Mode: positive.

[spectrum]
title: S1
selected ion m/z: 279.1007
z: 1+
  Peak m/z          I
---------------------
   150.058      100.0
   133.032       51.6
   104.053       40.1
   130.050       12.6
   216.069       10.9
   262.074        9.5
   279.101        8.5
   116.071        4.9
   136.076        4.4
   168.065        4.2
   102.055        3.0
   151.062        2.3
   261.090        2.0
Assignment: [M+H]+, C10H18N2O5S, CSCCC(N=C(O)CCC(N)C(=O)O)C(=O)O, gamma-Glutamylmethionine [level 2]. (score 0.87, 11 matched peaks). tR 0.6 min.

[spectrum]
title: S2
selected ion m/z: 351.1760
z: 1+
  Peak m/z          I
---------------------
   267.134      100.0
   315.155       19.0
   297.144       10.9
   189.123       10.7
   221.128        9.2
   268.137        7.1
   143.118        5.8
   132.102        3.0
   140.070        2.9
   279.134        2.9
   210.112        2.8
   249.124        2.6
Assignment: Fragment formulas: 315.155 C14H23N2O6+, 297.144 C14H21N2O5+, 267.134 C13H19N2O4+, 189.123 C8H17N2O3+. Likely formula C14H26N2O8 ([M+H]+, ion C14H27N2O8+). (p = 0.97). tR 0.6 min.

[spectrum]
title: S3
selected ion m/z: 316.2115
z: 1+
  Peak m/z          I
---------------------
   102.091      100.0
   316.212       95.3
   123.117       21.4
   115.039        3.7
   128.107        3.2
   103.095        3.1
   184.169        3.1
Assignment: Likely formula C16H29NO5 ([M+H]+, ion C16H30NO5+). Likely class: Fatty Acyls. (p = 0.91). tR 1.8 min.
Ranked candidates for C16H29NO5 [M+H]+: COC(=O)CCC(=O)OCCN1C(C)(C)CC(O)CC1(C)C (0.11) | CC1(C)CC(OC(=O)CCCC(=O)O)CC(C)(C)N1CCO (in silico) (0.03) | COC(=O)CCC(=O)OC1CC(C)(C)N(CCO)C(C)(C)C1 (in silico) (0.03) | other (0.83)

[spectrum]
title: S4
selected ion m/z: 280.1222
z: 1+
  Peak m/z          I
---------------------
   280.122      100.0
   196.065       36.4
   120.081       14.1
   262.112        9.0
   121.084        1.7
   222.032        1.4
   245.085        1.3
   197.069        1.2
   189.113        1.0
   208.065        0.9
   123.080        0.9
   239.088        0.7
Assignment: Main product ions: 262.112 C12H16N5S+, 196.065 C7H10N5S+, 120.081 C8H10N+. Likely formula C12H17N5OS ([M+H]+, ion C12H18N5OS+). (p = 0.90). tR 2.6 min.
Ranked candidates for C12H17N5OS [M+H]+: CSc1nc(NCC=C(C)CO)c2c(ncn2C)n1 (0.41) | CSc1nc(N(C)CC=C(C)CO)c2[nH]cnc2n1 (in silico) (0.06) | other (0.53)

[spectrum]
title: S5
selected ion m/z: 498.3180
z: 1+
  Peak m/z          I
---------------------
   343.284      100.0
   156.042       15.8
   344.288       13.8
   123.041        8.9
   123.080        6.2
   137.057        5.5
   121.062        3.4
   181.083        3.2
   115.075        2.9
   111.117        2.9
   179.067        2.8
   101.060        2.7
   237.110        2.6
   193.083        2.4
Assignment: Not annotated. tR 7.1 min.

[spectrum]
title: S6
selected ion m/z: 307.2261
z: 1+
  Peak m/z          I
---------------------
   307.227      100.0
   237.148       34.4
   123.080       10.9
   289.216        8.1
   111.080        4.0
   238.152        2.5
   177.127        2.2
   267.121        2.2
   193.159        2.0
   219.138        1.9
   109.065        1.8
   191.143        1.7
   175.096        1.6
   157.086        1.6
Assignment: Main product ions: 289.216 C19H29O2+, 237.148 C14H21O3+, 123.080 C8H11O+. Ion formula C19H31O3+; adduct and structure open. (p = 0.98). tR 7.2 min.

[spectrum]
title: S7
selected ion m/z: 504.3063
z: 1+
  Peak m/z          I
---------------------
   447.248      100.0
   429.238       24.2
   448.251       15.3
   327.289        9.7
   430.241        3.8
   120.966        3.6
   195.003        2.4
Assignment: Peaks explained: 447.248 C20H41NaO7P+, 429.238 C20H39NaO6P+, 327.289 C20H39O3+. Likely formula C23H48NO7P ([M+Na]+, ion C23H48NNaO7P+). (p = 0.94). tR 7.4 min.
Ranked candidates for C23H48NO7P [M+Na]+: CCCCCCCCCCCCCCCCC(=O)OCC(O)COP(=O)(O)OCCNC (in silico) (0.21) | other (0.79)

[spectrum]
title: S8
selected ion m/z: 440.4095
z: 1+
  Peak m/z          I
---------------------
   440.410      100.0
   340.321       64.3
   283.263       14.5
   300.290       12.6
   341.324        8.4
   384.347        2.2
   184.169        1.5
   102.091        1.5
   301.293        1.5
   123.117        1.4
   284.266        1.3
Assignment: Assigned ions: 340.321 C21H42NO2+, 300.290 C18H38NO2+, 283.263 C18H35O2+. Likely formula C27H53NO3 ([M+H]+, ion C27H54NO3+). (p = 0.93). tR 7.5 min.
Ranked candidates for C27H53NO3 [M+H]+: CCCCCCCCCCCCCCCC(=O)OCCN1C(C)(C)CC(O)CC1(C)C (in silico) (0.20) | other (0.80)

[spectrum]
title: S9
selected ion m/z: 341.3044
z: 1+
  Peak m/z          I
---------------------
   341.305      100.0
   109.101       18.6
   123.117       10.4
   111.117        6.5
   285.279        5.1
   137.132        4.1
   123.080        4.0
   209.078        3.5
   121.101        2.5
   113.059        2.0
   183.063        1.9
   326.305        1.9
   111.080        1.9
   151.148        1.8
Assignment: Assigned ions: 285.279 C18H37O2+, 137.132 C10H17+, 123.117 C9H15+, 123.080 C8H11O+, 111.117 C8H15+, 109.101 C8H13+. Ion formula C21H41O3+; adduct and structure open. (p = 1.00). tR 7.6 min.

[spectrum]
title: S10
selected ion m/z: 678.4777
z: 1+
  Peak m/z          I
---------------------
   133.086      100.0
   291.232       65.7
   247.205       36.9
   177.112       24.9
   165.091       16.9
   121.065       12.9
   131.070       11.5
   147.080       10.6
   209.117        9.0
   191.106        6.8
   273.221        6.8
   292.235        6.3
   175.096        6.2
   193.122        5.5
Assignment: Fragments: 291.232 C19H31O2+, 247.205 C17H27O+, 133.086 C6H13O3+. Ion formula C35H68NO11+; adduct and structure open. (p = 0.99). tR 7.7 min.

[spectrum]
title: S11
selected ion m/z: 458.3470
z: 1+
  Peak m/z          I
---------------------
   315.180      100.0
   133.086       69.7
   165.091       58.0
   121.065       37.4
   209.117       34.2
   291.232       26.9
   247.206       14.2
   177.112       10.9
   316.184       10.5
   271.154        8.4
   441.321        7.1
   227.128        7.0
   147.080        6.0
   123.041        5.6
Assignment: Fragment formulas: 315.180 C16H27O6+, 271.154 C14H23O5+, 247.206 C17H27O+, 209.117 C12H17O3+, 165.091 C10H13O2+, 121.065 C8H9O+. Likely formula C25H44O6 ([M+NH4]+, ion C25H48NO6+). Likely class: Benzene and substituted derivatives. (p = 0.98). tR 7.7 min.
Ranked candidates for C25H44O6 [M+NH4]+: CCCCCCC(C)(C)c1ccc(OCCOCCOCCOCCOCCO)cc1 (0.43) | CCCCCCCCCc1ccc(OCCOCCOCCOCCOCCO)cc1 (0.11) | CCCCCC(C)(CC)c1ccc(OCCOCCOCCOCCOCCO)cc1 (0.04) | CCC(C)CCC(CC)c1ccc(OCCOCCOCCOCCOCCO)cc1 (0.04) | other (0.38)

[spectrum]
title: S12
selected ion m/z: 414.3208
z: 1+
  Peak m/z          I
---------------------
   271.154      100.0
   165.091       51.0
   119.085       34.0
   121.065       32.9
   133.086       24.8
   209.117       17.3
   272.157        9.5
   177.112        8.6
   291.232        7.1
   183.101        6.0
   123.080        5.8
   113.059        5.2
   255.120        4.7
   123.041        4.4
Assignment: Fragments: 271.154 C14H23O5+, 165.091 C10H13O2+. Likely formula C23H40O5 ([M+NH4]+, ion C23H44NO5+). (p = 0.94). tR 7.8 min.
Ranked candidates for C23H40O5 [M+NH4]+: CCCCCCC(C)(C)c1ccc(OCCOCCOCCOCCO)cc1 (0.08) | nonoxynol 4, CCCCCCCCCc1ccc(OCCOCCOCCOCCO)cc1 (0.06) | other (0.86)

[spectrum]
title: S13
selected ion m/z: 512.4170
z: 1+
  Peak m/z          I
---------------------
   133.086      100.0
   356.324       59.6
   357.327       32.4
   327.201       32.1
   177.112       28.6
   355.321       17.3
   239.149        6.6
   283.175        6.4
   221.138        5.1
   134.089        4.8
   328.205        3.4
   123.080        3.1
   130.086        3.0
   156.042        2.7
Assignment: Peaks explained: 327.201 C14H31O8+, 283.175 C12H27O7+, 239.149 C10H23O6+, 221.138 C10H21O5+, 177.112 C8H17O4+, 133.086 C6H13O3+. Likely formula C26H54O8 ([M+NH4]+, ion C26H58NO8+). Likely class: Organooxygen compounds. (p = 0.91). tR 7.8 min.
Ranked candidates for C26H54O8 [M+NH4]+: Dodecylheptaglycol, CCCCCCCCCCCCOCCOCCOCCOCCOCCOCCOCCO (0.38) | CCCCCCCCCCC(C)OCCOCCOCCOCCOCCOCCOCCO (in silico) (0.04) | CCCCCCCC(CCCC)OCCOCCOCCOCCOCCOCCOCCO (0.04) | other (0.54)

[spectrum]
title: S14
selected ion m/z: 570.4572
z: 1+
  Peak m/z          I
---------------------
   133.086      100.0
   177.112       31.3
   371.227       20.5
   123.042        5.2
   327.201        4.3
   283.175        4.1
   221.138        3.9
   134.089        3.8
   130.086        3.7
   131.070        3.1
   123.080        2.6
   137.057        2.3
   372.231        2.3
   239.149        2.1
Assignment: Fragments: 371.227 C16H35O9+, 327.201 C14H31O8+, 177.112 C8H17O4+, 133.086 C6H13O3+. Likely formula C29H60O9 ([M+NH4]+, ion C29H64NO9+). (p = 0.92). tR 8.0 min.
Ranked candidates for C29H60O9 [M+NH4]+: CCCCCCCCCCCC(C)OCCOCCOCCOCCOCCOCCOCCOCCO (0.27) | CCCCCCCCCCCCCOCCOCCOCCOCCOCCOCCOCCOCCO (0.18) | other (0.55)

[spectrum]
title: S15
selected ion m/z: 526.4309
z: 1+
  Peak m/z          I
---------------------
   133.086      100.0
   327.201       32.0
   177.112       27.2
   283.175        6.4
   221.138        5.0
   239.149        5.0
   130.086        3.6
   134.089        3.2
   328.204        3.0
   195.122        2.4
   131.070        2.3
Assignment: Peaks explained: 327.201 C14H31O8+, 283.175 C12H27O7+, 239.149 C10H23O6+. Likely formula C27H56O8 ([M+NH4]+, ion C27H60NO8+). (p = 0.98). tR 8.0 min.
Ranked candidates for C27H56O8 [M+NH4]+: CCCCCCCCCCCCCOCCOCCOCCOCCOCCOCCOCCO (0.17) | CCCCCCCCCCCC(C)OCCOCCOCCOCCOCCOCCOCCO (in silico) (0.09) | other (0.74)

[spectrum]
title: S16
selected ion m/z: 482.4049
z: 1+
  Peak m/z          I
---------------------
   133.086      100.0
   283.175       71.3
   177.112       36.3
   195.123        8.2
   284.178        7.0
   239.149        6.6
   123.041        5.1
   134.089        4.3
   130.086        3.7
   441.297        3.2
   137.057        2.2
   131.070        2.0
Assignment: Peaks explained: 283.175 C12H27O7+, 239.149 C10H23O6+, 195.123 C8H19O5+. Likely formula C25H52O7 ([M+NH4]+, ion C25H56NO7+). (p = 0.90). tR 8.0 min.
Ranked candidates for C25H52O7 [M+NH4]+: CCCCCCCCCCCCCOCCOCCOCCOCCOCCOCCO (0.24) | CCCCCCCCCCCC(C)OCCOCCOCCOCCOCCOCCO (in silico) (0.08) | other (0.68)

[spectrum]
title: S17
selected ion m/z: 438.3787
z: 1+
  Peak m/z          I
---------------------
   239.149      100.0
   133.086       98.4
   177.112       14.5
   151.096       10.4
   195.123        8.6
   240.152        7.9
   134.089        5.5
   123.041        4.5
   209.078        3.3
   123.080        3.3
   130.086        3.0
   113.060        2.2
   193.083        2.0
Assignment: Peaks explained: 239.149 C10H23O6+, 151.096 C6H15O4+. Likely formula C23H48O6 ([M+NH4]+, ion C23H52NO6+). (p = 0.92). tR 8.1 min.
Ranked candidates for C23H48O6 [M+NH4]+: 2-[2-[2-[2-(2-tridecoxyethoxy)ethoxy]ethoxy]ethoxy]ethanol, CCCCCCCCCCCCCOCCOCCOCCOCCOCCO (0.13) | CCCCCCCCCCCC(C)OCCOCCOCCOCCOCCO (in silico) (0.12) | other (0.75)

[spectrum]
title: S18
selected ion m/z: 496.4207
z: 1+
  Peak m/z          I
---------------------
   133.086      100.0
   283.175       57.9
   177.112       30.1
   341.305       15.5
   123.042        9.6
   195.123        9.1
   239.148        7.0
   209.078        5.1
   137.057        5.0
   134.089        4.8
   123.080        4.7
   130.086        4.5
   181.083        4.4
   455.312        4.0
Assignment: Assigned ions: 283.175 C12H27O7+, 239.148 C10H23O6+, 195.123 C8H19O5+, 123.080 C8H11O+. Likely formula C26H54O7 ([M+NH4]+, ion C26H58NO7+). (p = 0.91). tR 8.3 min.
Ranked candidates for C26H54O7 [M+NH4]+: 3,6,9,12,15,18-Hexaoxadotriacontan-1-ol, CCCCCCCCCCCCCCOCCOCCOCCOCCOCCOCCO (0.43) | CCCCCCCCCCCCC(C)OCCOCCOCCOCCOCCOCCO (in silico) (0.07) | other (0.50)

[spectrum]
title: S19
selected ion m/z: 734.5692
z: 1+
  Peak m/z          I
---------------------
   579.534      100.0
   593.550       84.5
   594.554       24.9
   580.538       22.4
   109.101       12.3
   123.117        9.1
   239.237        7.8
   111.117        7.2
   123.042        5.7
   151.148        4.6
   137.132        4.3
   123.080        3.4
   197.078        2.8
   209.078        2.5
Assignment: Fragments: 593.550 C38H73O4+, 579.534 C37H71O4+, 109.101 C8H13+. Fragments are those of a phosphatidylethanolamine. Mass fits PE 35:0, C40H80NO8P, as [M+H]+. tR 8.3 min.

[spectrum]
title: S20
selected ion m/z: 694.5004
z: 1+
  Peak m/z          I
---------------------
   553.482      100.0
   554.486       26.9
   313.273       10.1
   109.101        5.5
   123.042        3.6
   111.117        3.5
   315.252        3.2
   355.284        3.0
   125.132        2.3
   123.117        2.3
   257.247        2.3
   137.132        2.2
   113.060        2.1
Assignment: Fragment formulas: 553.482 C34H65O5+, 313.273 C19H37O3+, 109.101 C8H13+. Ion formula C36H73NO9P+; adduct and structure open. (p = 0.92). tR 8.4 min.

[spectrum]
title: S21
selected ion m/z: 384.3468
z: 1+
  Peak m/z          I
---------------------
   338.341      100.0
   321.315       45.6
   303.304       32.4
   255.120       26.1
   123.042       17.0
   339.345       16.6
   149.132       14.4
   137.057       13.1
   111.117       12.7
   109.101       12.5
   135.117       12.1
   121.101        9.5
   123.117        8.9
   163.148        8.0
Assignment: Peaks explained: 338.341 C22H44NO+, 321.315 C22H41O+, 303.304 C22H39+, 149.132 C11H17+, 111.117 C8H15+, 109.101 C8H13+. Likely formula C23H45NO3 ([M+H]+, ion C23H46NO3+). (p = 0.98). tR 8.5 min.

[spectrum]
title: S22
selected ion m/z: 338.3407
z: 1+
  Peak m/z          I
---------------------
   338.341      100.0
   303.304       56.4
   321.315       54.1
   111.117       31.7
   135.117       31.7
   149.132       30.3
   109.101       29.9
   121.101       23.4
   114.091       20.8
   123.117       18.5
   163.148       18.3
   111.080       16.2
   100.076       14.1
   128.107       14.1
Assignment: Main product ions: 321.315 C22H41O+, 303.304 C22H39+, 135.117 C10H15+, 111.117 C8H15+. C22H43NO, seen as [M+H]+: FA 22:1 amide. tR 8.9 min.

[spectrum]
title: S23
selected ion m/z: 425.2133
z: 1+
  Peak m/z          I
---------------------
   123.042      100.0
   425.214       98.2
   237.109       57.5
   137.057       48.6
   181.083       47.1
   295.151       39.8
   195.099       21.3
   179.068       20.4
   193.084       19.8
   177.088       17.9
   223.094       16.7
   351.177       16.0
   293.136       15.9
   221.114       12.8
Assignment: Fragments: 295.151 C14H24NaO5+, 237.109 C11H18NaO4+, 181.083 C8H14NaO3+, 137.057 C6H10NaO2+. Likely formula C20H34O8 ([M+Na]+, ion C20H34NaO8+). (p = 0.91). tR 10.5 min.

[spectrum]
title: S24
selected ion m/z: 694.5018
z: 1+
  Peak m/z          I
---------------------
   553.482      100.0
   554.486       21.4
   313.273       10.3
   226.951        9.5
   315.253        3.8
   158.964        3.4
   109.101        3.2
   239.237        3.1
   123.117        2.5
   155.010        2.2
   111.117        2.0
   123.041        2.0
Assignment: Main product ions: 553.482 C34H65O5+, 313.273 C19H37O3+. Ion formula C36H73NO9P+; adduct and structure open. (p = 0.92). tR 10.7 min.

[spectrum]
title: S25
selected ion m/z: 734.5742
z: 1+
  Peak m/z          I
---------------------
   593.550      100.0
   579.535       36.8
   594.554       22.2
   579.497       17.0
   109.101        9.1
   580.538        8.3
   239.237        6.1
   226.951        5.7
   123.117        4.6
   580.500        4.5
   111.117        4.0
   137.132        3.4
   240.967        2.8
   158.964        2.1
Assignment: Fragment formulas: 593.550 C38H73O4+, 579.535 C37H71O4+. Ion formula C40H81NO8P+; adduct and structure open. (p = 0.99). tR 10.8 min.

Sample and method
Source: Streptomyces sp.
Mass spectrometer: Q Exactive
Study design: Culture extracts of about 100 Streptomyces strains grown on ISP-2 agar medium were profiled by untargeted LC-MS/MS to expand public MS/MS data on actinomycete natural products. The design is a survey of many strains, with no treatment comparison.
Extract: methanol
Medium: ISP-2 agar
Material: culture extract
Method: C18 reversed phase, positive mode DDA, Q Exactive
Time: 14 days
Dataset: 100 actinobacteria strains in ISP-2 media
